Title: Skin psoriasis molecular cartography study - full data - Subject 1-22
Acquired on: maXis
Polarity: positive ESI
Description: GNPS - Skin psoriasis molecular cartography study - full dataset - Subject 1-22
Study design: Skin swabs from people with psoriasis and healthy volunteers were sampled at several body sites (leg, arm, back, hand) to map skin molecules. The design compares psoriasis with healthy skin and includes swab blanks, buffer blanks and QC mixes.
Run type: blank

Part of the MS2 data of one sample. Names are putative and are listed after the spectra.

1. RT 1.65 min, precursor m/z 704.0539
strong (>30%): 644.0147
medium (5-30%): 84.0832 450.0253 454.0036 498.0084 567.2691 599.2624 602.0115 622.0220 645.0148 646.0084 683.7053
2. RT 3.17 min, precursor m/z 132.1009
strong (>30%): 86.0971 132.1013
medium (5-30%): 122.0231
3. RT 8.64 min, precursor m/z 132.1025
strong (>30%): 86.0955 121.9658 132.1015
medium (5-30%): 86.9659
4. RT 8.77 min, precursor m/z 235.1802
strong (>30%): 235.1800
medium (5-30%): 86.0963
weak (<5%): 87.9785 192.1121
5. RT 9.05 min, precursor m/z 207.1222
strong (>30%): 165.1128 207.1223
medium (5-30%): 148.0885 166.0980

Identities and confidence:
1 (704.0539): Formula only (level 4): C18H20F3N3O23, [M+H]+.
Peak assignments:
602.0115 C15H15F3NO21+
622.0220 C17H15F3N3O19+ loss of CH6O4
645.0148 C16H16F3N2O22+ loss of C2H5NO
646.0084 C15H15F3N3O22+ loss of C3H6O
2 (132.1009): C6H14NO2+; most likely C6H13NO2 as [M+H]+. No structure assigned. Likely class: Carboxylic acids and derivatives.
Structure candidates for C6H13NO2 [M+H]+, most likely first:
0.14 Leucine, CC(C)CC(N)C(=O)O
0.06 Isoleucine, CCC(C)C(N)C(=O)O
0.80 not listed
Peak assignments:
86.0971 C5H12N+ loss of CH2O2
132.1013 C6H14NO2+ precursor
3 (132.1025): C6H14NO2+; most likely C6H13NO2 as [M+H]+. No structure assigned. Likely class: Carboxylic acids and derivatives.
Structure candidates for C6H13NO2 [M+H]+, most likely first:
0.27 Leucine, CC(C)CC(N)C(=O)O
0.04 Isoleucine, CCC(C)C(N)C(=O)O
0.69 not listed
Peak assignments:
86.0955 C5H12N+ loss of CH2O2
132.1015 C6H14NO2+ precursor
4 (235.1802): C14H23N2O+; most likely C14H22N2O as [M+H]+. No structure assigned.
Peak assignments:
86.0963 C5H12N+
235.1800 C14H23N2O+ precursor
5 (207.1222): C10H15N4O+; most likely C10H14N4O as [M+H]+. No structure assigned.
Peak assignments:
165.1128 C8H13N4+ loss of C2H2O
166.0980 C8H12N3O+ loss of C2H3N
207.1223 C10H15N4O+ precursor
